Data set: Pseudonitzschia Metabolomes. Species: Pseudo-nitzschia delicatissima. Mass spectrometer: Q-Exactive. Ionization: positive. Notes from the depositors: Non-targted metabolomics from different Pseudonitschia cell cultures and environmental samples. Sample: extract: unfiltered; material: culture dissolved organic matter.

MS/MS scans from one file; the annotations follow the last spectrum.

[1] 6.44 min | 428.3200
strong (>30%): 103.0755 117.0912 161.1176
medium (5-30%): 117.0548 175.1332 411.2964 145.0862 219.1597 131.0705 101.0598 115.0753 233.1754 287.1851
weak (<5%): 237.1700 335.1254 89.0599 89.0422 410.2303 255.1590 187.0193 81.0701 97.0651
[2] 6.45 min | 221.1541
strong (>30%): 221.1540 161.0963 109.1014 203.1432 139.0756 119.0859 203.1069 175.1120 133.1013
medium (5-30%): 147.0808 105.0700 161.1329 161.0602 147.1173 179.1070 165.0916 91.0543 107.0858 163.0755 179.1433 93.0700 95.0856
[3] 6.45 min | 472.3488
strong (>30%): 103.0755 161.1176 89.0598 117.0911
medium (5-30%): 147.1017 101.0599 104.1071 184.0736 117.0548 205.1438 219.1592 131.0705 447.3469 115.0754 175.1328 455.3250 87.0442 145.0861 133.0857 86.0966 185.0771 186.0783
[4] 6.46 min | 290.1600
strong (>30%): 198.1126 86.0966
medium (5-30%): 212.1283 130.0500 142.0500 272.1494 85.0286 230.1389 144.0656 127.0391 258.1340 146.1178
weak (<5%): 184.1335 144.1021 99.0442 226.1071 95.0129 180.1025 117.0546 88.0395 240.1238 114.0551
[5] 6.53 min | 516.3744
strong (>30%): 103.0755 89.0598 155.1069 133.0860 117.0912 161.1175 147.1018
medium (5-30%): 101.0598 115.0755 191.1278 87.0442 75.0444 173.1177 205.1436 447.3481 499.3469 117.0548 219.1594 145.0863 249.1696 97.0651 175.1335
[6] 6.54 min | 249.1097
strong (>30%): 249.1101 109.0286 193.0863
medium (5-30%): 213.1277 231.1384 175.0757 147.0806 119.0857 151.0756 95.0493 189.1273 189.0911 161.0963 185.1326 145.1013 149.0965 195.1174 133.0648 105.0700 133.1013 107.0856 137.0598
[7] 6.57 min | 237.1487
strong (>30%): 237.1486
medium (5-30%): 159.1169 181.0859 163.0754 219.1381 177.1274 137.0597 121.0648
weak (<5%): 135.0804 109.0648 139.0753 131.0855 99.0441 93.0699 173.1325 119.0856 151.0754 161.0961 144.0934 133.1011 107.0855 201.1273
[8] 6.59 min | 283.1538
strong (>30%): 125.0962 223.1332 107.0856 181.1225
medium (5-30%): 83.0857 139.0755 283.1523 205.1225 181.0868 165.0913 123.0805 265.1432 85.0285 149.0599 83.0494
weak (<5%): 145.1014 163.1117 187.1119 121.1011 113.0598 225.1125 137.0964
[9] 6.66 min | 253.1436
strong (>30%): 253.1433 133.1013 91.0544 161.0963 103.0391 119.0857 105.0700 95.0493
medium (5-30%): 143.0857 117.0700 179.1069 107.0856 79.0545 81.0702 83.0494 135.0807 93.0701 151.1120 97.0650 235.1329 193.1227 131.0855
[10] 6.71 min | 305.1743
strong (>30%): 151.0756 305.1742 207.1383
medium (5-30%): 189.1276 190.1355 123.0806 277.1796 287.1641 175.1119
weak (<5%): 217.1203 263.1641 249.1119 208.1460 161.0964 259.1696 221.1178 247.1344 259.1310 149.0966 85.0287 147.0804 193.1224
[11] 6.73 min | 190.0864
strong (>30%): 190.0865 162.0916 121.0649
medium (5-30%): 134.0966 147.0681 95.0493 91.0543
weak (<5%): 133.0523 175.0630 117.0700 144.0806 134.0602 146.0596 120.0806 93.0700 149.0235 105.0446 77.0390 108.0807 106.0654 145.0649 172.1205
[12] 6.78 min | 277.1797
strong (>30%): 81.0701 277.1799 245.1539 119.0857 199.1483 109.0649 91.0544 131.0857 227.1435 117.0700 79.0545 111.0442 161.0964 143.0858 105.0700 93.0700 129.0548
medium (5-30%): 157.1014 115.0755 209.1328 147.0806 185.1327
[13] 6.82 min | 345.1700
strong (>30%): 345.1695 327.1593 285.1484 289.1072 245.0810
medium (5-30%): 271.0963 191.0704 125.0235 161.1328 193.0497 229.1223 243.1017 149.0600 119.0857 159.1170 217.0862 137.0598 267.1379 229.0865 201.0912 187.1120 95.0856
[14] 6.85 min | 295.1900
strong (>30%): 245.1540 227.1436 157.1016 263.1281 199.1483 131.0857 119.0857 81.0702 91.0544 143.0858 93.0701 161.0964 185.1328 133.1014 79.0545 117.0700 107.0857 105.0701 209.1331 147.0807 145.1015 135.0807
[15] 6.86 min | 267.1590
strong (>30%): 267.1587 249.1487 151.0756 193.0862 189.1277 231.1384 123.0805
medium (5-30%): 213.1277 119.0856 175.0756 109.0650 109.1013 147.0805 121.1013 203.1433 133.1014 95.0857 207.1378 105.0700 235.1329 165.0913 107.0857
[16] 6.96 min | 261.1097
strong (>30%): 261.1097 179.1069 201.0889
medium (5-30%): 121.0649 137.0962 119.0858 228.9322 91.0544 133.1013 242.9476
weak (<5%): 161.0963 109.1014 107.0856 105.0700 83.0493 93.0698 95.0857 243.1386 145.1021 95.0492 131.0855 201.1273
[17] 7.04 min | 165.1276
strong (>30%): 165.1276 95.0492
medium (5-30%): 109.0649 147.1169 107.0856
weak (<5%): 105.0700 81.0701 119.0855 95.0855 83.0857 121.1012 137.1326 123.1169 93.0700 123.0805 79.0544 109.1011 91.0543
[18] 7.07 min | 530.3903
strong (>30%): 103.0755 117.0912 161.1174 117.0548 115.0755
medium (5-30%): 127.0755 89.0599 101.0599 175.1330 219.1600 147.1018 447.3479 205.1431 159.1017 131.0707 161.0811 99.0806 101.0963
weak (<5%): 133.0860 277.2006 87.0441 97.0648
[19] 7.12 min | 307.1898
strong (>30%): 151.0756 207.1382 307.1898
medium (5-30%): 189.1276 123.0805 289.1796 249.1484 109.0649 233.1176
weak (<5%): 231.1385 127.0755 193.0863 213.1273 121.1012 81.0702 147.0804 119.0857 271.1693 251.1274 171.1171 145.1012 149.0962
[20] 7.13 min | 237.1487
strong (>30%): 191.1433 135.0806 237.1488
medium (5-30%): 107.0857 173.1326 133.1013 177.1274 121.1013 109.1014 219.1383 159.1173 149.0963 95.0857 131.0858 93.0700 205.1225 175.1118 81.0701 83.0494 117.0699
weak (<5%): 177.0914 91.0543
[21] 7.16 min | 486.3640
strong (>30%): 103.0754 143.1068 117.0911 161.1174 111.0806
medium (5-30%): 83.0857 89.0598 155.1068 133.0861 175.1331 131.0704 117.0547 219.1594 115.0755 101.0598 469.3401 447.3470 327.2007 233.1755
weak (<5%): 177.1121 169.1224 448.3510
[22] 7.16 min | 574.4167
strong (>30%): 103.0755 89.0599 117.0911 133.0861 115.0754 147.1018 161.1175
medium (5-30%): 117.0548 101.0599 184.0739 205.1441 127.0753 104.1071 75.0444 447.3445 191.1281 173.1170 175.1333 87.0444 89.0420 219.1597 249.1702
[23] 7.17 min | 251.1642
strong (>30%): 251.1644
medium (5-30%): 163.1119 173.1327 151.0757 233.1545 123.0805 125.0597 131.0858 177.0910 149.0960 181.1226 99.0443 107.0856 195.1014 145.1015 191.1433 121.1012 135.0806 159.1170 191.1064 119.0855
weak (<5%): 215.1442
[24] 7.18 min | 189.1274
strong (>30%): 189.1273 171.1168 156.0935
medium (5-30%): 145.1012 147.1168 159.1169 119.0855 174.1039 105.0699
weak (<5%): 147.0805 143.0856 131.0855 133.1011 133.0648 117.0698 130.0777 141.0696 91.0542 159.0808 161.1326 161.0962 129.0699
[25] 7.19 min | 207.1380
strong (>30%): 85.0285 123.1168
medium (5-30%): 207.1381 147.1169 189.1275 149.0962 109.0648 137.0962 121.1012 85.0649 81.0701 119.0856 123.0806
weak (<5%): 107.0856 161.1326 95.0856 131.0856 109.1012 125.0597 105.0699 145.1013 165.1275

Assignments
1 (428.3200): Likely formula C20H42O8 ([M+NH4]+, ion C20H46NO8+). Likely class: Glycerolipids.
Peak formulas, by exact mass: 89.0599: C4H9O2+; 101.0598: C5H9O2+; 103.0755: C5H11O2+; 115.0753: C6H11O2+; 117.0548: C5H9O3+; 117.0912: C6H13O2+; 131.0705: C6H11O3+; 145.0862: C7H13O3+; 161.1176: C8H17O3+; 175.1332: C9H19O3+; 219.1597: C11H23O4+; 233.1754: C12H25O4+; 237.1700: C11H25O5+; 411.2964: C20H43O8+ (NH3 lost)
2 (221.1541): The ion is C14H21O2+. Confidence 1.00.
Peak formulas, by exact mass: 91.0543: C7H7+; 93.0700: C7H9+; 95.0856: C7H11+; 105.0700: C8H9+; 107.0858: C8H11+; 109.1014: C8H13+; 119.0859: C9H11+; 133.1013: C10H13+ (C4H8O2 lost); 139.0756: C8H11O2+ (C6H10 lost); 147.0808: C10H11O+ (C4H10O lost); 147.1173: C11H15+ (C3H6O2 lost); 161.0963: C11H13O+ (C3H8O lost); 161.1329: C12H17+ (C2H4O2 lost); 163.0755: C10H11O2+ (C4H10 lost); 165.0916: C10H13O2+ (C4H8 lost); 175.1120: C12H15O+ (C2H6O lost); 179.1070: C11H15O2+ (C3H6 lost); 179.1433: C12H19O+ (C2H2O lost); 203.1432: C14H19O+ (H2O lost); 221.1540: precursor
3 (472.3488): Likely formula C22H46O9 ([M+NH4]+, ion C22H50NO9+). Likely class: Organooxygen compounds. Confidence 0.93.
Peak formulas, by exact mass: 87.0442: C4H7O2+; 89.0598: C4H9O2+; 101.0599: C5H9O2+; 103.0755: C5H11O2+; 115.0754: C6H11O2+; 117.0548: C5H9O3+; 117.0911: C6H13O2+; 131.0705: C6H11O3+; 133.0857: C6H13O3+; 145.0861: C7H13O3+; 147.1017: C7H15O3+; 161.1176: C8H17O3+; 175.1328: C9H19O3+; 184.0736: C9H12O4+•; 205.1438: C10H21O4+; 219.1592: C11H23O4+
4 (290.1600): Likely formula C13H23NO6 ([M+H]+, ion C13H24NO6+). Likely class: Carboxylic acids and derivatives. Confidence 0.99.
Peak formulas, by exact mass: 85.0286: C4H5O2+; 86.0966: C5H12N+; 99.0442: C5H7O2+; 127.0391: C6H7O3+; 130.0500: C5H8NO3+; 142.0500: C6H8NO3+; 144.0656: C6H10NO3+; 144.1021: C7H14NO2+; 146.1178: C7H16NO2+; 184.1335: C10H18NO2+; 198.1126: C10H16NO3+ (C3H8O3 lost); 212.1283: C11H18NO3+ (C2H6O3 lost); 226.1071: C11H16NO4+ (C2H8O2 lost); 230.1389: C11H20NO4+ (C2H4O2 lost); 258.1340: C12H20NO5+ (CH4O lost); 272.1494: C13H22NO5+ (H2O lost)
5 (516.3744): Likely formula C24H50O10 ([M+NH4]+, ion C24H54NO10+). Likely class: Organooxygen compounds. Confidence 0.97.
Peak formulas, by exact mass: 75.0444: C3H7O2+; 87.0442: C4H7O2+; 89.0598: C4H9O2+; 97.0651: C6H9O+; 101.0598: C5H9O2+; 103.0755: C5H11O2+; 115.0755: C6H11O2+; 117.0548: C5H9O3+; 117.0912: C6H13O2+; 133.0860: C6H13O3+; 145.0863: C7H13O3+; 147.1018: C7H15O3+; 155.1069: C9H15O2+; 161.1175: C8H17O3+; 173.1177: C9H17O3+; 175.1335: C9H19O3+; 191.1278: C9H19O4+; 205.1436: C10H21O4+; 219.1594: C11H23O4+; 249.1696: C12H25O5+; 499.3469: C24H51O10+ (NH3 lost)
6 (249.1097): Likely formula C12H18O4 ([M+Na]+, ion C12H18NaO4+). Confidence 0.91.
Peak formulas, by exact mass: 95.0493: C6H7O+; 105.0700: C8H9+; 107.0856: C8H11+; 109.0286: C6H5O2+; 119.0857: C9H11+; 133.0648: C9H9O+; 133.1013: C10H13+; 137.0598: C8H9O2+; 145.1013: C11H13+; 147.0806: C10H11O+; 149.0965: C10H13O+; 151.0756: C9H11O2+ (C3H7NaO2 lost); 161.0963: C11H13O+ (CH5NaO3 lost); 175.0757: C11H11O2+ (CH7NaO2 lost); 189.0911: C12H13O2+ (H5NaO2 lost); 193.0863: C11H13O3+ (CH5NaO lost); 249.1101: precursor
7 (237.1487): The ion is C14H21O3+.
Peak formulas, by exact mass: 93.0699: C7H9+; 99.0441: C5H7O2+; 107.0855: C8H11+; 109.0648: C7H9O+; 119.0856: C9H11+; 121.0648: C8H9O+; 131.0855: C10H11+; 133.1011: C10H13+; 135.0804: C9H11O+; 137.0597: C8H9O2+; 139.0753: C8H11O2+ (C6H10O lost); 151.0754: C9H11O2+ (C5H10O lost); 159.1169: C12H15+ (C2H6O3 lost); 161.0961: C11H13O+ (C3H8O2 lost); 163.0754: C10H11O2+ (C4H10O lost); 173.1325: C13H17+ (CH2O2 + H2O lost); 177.1274: C12H17O+ (C2H4O2 lost); 181.0859: C10H13O3+ (C4H8 lost); 201.1273: C14H17O+ (2 H2O lost); 219.1381: C14H19O2+ (H2O lost); 237.1486: precursor
8 (283.1538): The ion is C15H23O5+.
Peak formulas, by exact mass: 83.0494: C5H7O+; 83.0857: C6H11+; 85.0285: C4H5O2+; 107.0856: C8H11+; 121.1011: C9H13+; 123.0805: C8H11O+; 125.0962: C8H13O+; 139.0755: C8H11O2+; 145.1014: C11H13+; 149.0599: C9H9O2+; 163.1117: C11H15O+; 165.0913: C10H13O2+; 181.0868: C10H13O3+; 181.1225: C11H17O2+; 187.1119: C13H15O+ (C2H8O4 lost); 205.1225: C13H17O2+ (C2H6O3 lost); 223.1332: C13H19O3+ (C2H4O2 lost); 265.1432: C15H21O4+ (H2O lost); 283.1523: precursor
9 (253.1436): The ion is C14H21O4+.
Peak formulas, by exact mass: 79.0545: C6H7+; 81.0702: C6H9+; 83.0494: C5H7O+; 91.0544: C7H7+; 93.0701: C7H9+; 95.0493: C6H7O+; 97.0650: C6H9O+; 103.0391: C4H7O3+; 105.0700: C8H9+; 107.0856: C8H11+; 117.0700: C9H9+; 119.0857: C9H11+; 131.0855: C10H11+; 133.1013: C10H13+; 135.0807: C9H11O+; 143.0857: C11H11+; 151.1120: C10H15O+; 161.0963: C11H13O+ (C3H8O3 lost); 179.1069: C11H15O2+ (C3H6O2 lost); 193.1227: C12H17O2+ (C2H4O2 lost); 235.1329: C14H19O3+ (H2O lost); 253.1433: precursor
10 (305.1743): The ion is C18H25O4+.
Peak formulas, by exact mass: 123.0806: C8H11O+; 151.0756: C9H11O2+; 175.1119: C12H15O+; 189.1276: C13H17O+; 190.1355: C13H18O+•; 207.1383: C13H19O2+ (C5H6O2 lost); 263.1641: C16H23O3+ (C2H2O lost); 277.1796: C17H25O3+ (CO lost); 287.1641: C18H23O3+ (H2O lost); 305.1742: precursor
11 (190.0864): The ion is C11H12NO2+.
Peak formulas, by exact mass: 91.0543: C7H7+ (C4H5NO2 lost); 95.0493: C6H7O+ (C5H5NO lost); 121.0649: C8H9O+ (C3H3NO lost); 134.0966: C9H12N+ (C2O2 lost); 147.0681: C9H9NO+•; 162.0916: C10H12NO+ (CO lost); 190.0865: precursor
12 (277.1797): The ion is C17H25O3+. Confidence 1.00.
Peak formulas, by exact mass: 79.0545: C6H7+; 81.0701: C6H9+; 91.0544: C7H7+; 93.0700: C7H9+; 105.0700: C8H9+; 109.0649: C7H9O+; 111.0442: C6H7O2+; 115.0755: C6H11O2+; 117.0700: C9H9+; 119.0857: C9H11+; 129.0548: C6H9O3+; 131.0857: C10H11+; 143.0858: C11H11+; 147.0806: C10H11O+; 157.1014: C12H13+; 161.0964: C11H13O+; 185.1327: C14H17+ (C3H8O3 lost); 199.1483: C15H19+ (C2H6O3 lost); 209.1328: C16H17+ (CH8O3 lost); 227.1435: C16H19O+ (CH6O2 lost); 245.1539: C16H21O2+ (CH4O lost); 277.1799: precursor
13 (345.1700): The ion is C20H25O5+. Confidence 1.00.
Peak formulas, by exact mass: 95.0856: C7H11+; 119.0857: C9H11+; 125.0235: C6H5O3+; 137.0598: C8H9O2+; 149.0600: C9H9O2+; 159.1170: C12H15+; 161.1328: C12H17+; 187.1120: C13H15O+; 191.0704: C11H11O3+; 193.0497: C10H9O4+; 201.0912: C13H13O2+; 217.0862: C13H13O3+; 229.0865: C14H13O3+; 229.1223: C15H17O2+; 243.1017: C15H15O3+; 245.0810: C14H13O4+; 267.1379: C18H19O2+ (C2H6O3 lost); 271.0963: C16H15O4+ (C4H10O lost); 285.1484: C18H21O3+ (C2H4O2 lost); 289.1072: C16H17O5+ (C4H8 lost); 327.1593: C20H23O4+ (H2O lost); 345.1695: precursor
14 (295.1900): Likely formula C17H26O4 ([M+H]+, ion C17H27O4+). Confidence 0.83.
Peak formulas, by exact mass: 79.0545: C6H7+; 81.0702: C6H9+; 91.0544: C7H7+; 93.0701: C7H9+; 105.0701: C8H9+; 107.0857: C8H11+; 117.0700: C9H9+; 119.0857: C9H11+; 131.0857: C10H11+; 133.1014: C10H13+; 135.0807: C9H11O+; 143.0858: C11H11+; 145.1015: C11H13+; 147.0807: C10H11O+; 157.1016: C12H13+; 161.0964: C11H13O+; 185.1328: C14H17+; 199.1483: C15H19+ (C2H8O4 lost); 209.1331: C16H17+ (CH10O4 lost); 227.1436: C16H19O+ (CH8O3 lost); 245.1540: C16H21O2+ (CH6O2 lost)
15 (267.1590): Likely formula C15H22O4 ([M+H]+, ion C15H23O4+). Confidence 0.76.
Peak formulas, by exact mass: 95.0857: C7H11+; 105.0700: C8H9+; 107.0857: C8H11+; 109.0650: C7H9O+; 109.1013: C8H13+; 119.0856: C9H11+; 121.1013: C9H13+; 123.0805: C8H11O+; 133.1014: C10H13+; 147.0805: C10H11O+; 151.0756: C9H11O2+; 165.0913: C10H13O2+; 189.1277: C13H17O+ (C2H6O3 lost); 193.0862: C11H13O3+ (C4H10O lost); 203.1433: C14H19O+ (CH2O2 + H2O lost); 207.1378: C13H19O2+ (C2H4O2 lost); 213.1277: C15H17O+ (3 H2O lost); 231.1384: C15H19O2+ (2 H2O lost); 235.1329: C14H19O3+ (CH4O lost); 249.1487: C15H21O3+ (H2O lost); 267.1587: precursor
16 (261.1097): Likely formula C13H18O4 ([M+Na]+, ion C13H18NaO4+).
Peak formulas, by exact mass: 83.0493: C5H7O+; 91.0544: C7H7+; 93.0698: C7H9+; 95.0857: C7H11+; 105.0700: C8H9+; 107.0856: C8H11+; 109.1014: C8H13+; 119.0858: C9H11+; 121.0649: C8H9O+; 133.1013: C10H13+; 137.0962: C9H13O+; 145.1021: C11H13+; 161.0963: C11H13O+; 179.1069: C11H15O2+ (C2H3NaO2 lost); 201.0889: C11H14NaO2+ (C2H4O2 lost); 261.1097: precursor
17 (165.1276): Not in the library, but it fragments like Cashmeran (CC1C(C)(C)C2=C(C(=O)CCC2)C1(C)C) offset by -42.0470 = -C3H6. Ion C11H17O+, neutral C11H16O. The link is tentative.
Peak formulas, by exact mass: 79.0544: C6H7+ (C5H10O lost); 81.0701: C6H9+ (C5H8O lost); 91.0543: C7H7+ (C4H10O lost); 93.0700: C7H9+ (C4H8O lost); 95.0492: C6H7O+ (C5H10 lost); 95.0855: C7H11+ (C4H6O lost); 105.0700: C8H9+ (C3H8O lost); 107.0856: C8H11+ (C3H6O lost); 109.0649: C7H9O+ (C4H8 lost); 109.1011: C8H13+ (C3H4O lost); 119.0855: C9H11+ (C2H6O lost); 121.1012: C9H13+ (C2H4O lost); 123.0805: C8H11O+ (C3H6 lost); 147.1169: C11H15+ (H2O lost); 165.1276: precursor
18 (530.3903): Likely formula C25H52O10 ([M+NH4]+, ion C25H56NO10+). Likely class: Organooxygen compounds. Confidence 0.96.
Peak formulas, by exact mass: 87.0441: C4H7O2+; 89.0599: C4H9O2+; 97.0648: C6H9O+; 99.0806: C6H11O+; 101.0599: C5H9O2+; 101.0963: C6H13O+; 103.0755: C5H11O2+; 115.0755: C6H11O2+; 117.0548: C5H9O3+; 117.0912: C6H13O2+; 127.0755: C7H11O2+; 131.0707: C6H11O3+; 133.0860: C6H13O3+; 147.1018: C7H15O3+; 159.1017: C8H15O3+; 161.0811: C7H13O4+; 161.1174: C8H17O3+; 175.1330: C9H19O3+; 205.1431: C10H21O4+; 219.1600: C11H23O4+; 277.2006: C14H29O5+
19 (307.1898): The ion is C18H27O4+. Confidence 1.00.
Peak formulas, by exact mass: 109.0649: C7H9O+; 123.0805: C8H11O+; 127.0755: C7H11O2+; 151.0756: C9H11O2+; 189.1276: C13H17O+; 207.1382: C13H19O2+; 231.1385: C15H19O2+ (C3H8O2 lost); 233.1176: C14H17O3+ (C4H10O lost); 249.1484: C15H21O3+ (C3H6O lost); 289.1796: C18H25O3+ (H2O lost); 307.1898: precursor
20 (237.1487): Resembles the [M+H]+ spectrum of Terrecyclic Acid (C=C1C(=O)CC2C3CCC(C(=O)O)C12CC3(C)C, m/z 249.1485); the precursor differs by -C. Formula C14H20O3, [M+H]+. The formula is firmer than the structure.
Peak formulas, by exact mass: 81.0701: C6H9+; 93.0700: C7H9+; 95.0857: C7H11+; 107.0857: C8H11+; 109.1014: C8H13+; 121.1013: C9H13+; 131.0858: C10H11+; 133.1013: C10H13+; 135.0806: C9H11O+; 149.0963: C10H13O+ (C4H8O2 lost); 159.1173: C12H15+ (C2H6O3 lost); 173.1326: C13H17+ (CH2O2 + H2O lost); 175.1118: C12H15O+ (C2H6O2 lost); 177.0914: C11H13O2+ (C3H8O lost); 177.1274: C12H17O+ (C2H4O2 lost); 191.1433: C13H19O+ (CH2O2 lost); 219.1383: C14H19O2+ (H2O lost); 237.1488: precursor
21 (486.3640): Likely formula C23H48O9 ([M+NH4]+, ion C23H52NO9+).
Peak formulas, by exact mass: 83.0857: C6H11+; 89.0598: C4H9O2+; 101.0598: C5H9O2+; 103.0754: C5H11O2+; 111.0806: C7H11O+; 115.0755: C6H11O2+; 117.0547: C5H9O3+; 117.0911: C6H13O2+; 131.0704: C6H11O3+; 133.0861: C6H13O3+; 143.1068: C8H15O2+; 155.1068: C9H15O2+; 161.1174: C8H17O3+; 169.1224: C10H17O2+; 175.1331: C9H19O3+; 177.1121: C8H17O4+; 219.1594: C11H23O4+; 233.1755: C12H25O4+; 327.2007: C14H31O8+
22 (574.4167): Likely formula C27H56O11 ([M+NH4]+, ion C27H60NO11+). Likely class: Organooxygen compounds. Confidence 0.96.
Peak formulas, by exact mass: 75.0444: C3H7O2+; 87.0444: C4H7O2+; 89.0599: C4H9O2+; 101.0599: C5H9O2+; 103.0755: C5H11O2+; 115.0754: C6H11O2+; 117.0548: C5H9O3+; 117.0911: C6H13O2+; 127.0753: C7H11O2+; 133.0861: C6H13O3+; 147.1018: C7H15O3+; 161.1175: C8H17O3+; 173.1170: C9H17O3+; 175.1333: C9H19O3+; 184.0739: C9H12O4+•; 191.1281: C9H19O4+; 205.1441: C10H21O4+; 219.1597: C11H23O4+; 249.1702: C12H25O5+
23 (251.1642): Likely formula C15H22O3 ([M+H]+, ion C15H23O3+). Confidence 0.95.
Peak formulas, by exact mass: 99.0443: C5H7O2+; 107.0856: C8H11+; 119.0855: C9H11+; 121.1012: C9H13+; 123.0805: C8H11O+; 125.0597: C7H9O2+; 131.0858: C10H11+; 135.0806: C9H11O+; 145.1015: C11H13+; 149.0960: C10H13O+; 151.0757: C9H11O2+; 159.1170: C12H15+ (C3H8O3 lost); 163.1119: C11H15O+ (C4H8O2 lost); 173.1327: C13H17+ (C2H6O3 lost); 177.0910: C11H13O2+ (C4H10O lost); 181.1226: C11H17O2+ (C4H6O lost); 191.1064: C12H15O2+ (C3H8O lost); 191.1433: C13H19O+ (C2H4O2 lost); 195.1014: C11H15O3+ (C4H8 lost); 215.1442: C15H19O+ (2 H2O lost); 233.1545: C15H21O2+ (H2O lost); 251.1644: precursor
24 (189.1274): The ion is C13H17O+.
Peak formulas, by exact mass: 105.0699: C8H9+ (C5H8O lost); 119.0855: C9H11+ (C4H6O lost); 131.0855: C10H11+ (C3H6O lost); 133.1011: C10H13+ (C3H4O lost); 143.0856: C11H11+ (C2H6O lost); 145.1012: C11H13+ (C2H4O lost); 147.0805: C10H11O+ (C3H6 lost); 147.1168: C11H15+ (C2H2O lost); 156.0935: C12H12+•; 159.1169: C12H15+ (CH2O lost); 171.1168: C13H15+ (H2O lost); 189.1273: precursor
25 (207.1380): The ion is C13H19O2+.
Peak formulas, by exact mass: 81.0701: C6H9+; 85.0285: C4H5O2+; 85.0649: C5H9O+; 95.0856: C7H11+; 107.0856: C8H11+; 109.0648: C7H9O+ (C6H10O lost); 119.0856: C9H11+ (C4H8O2 lost); 121.1012: C9H13+ (C4H6O2 lost); 123.0806: C8H11O+ (C5H8O lost); 123.1168: C9H15+ (C4H4O2 lost); 137.0962: C9H13O+ (C4H6O lost); 147.1169: C11H15+ (C2H4O2 lost); 149.0962: C10H13O+ (C3H6O lost); 161.1326: C12H17+ (CH2O2 lost); 189.1275: C13H17O+ (H2O lost); 207.1381: precursor
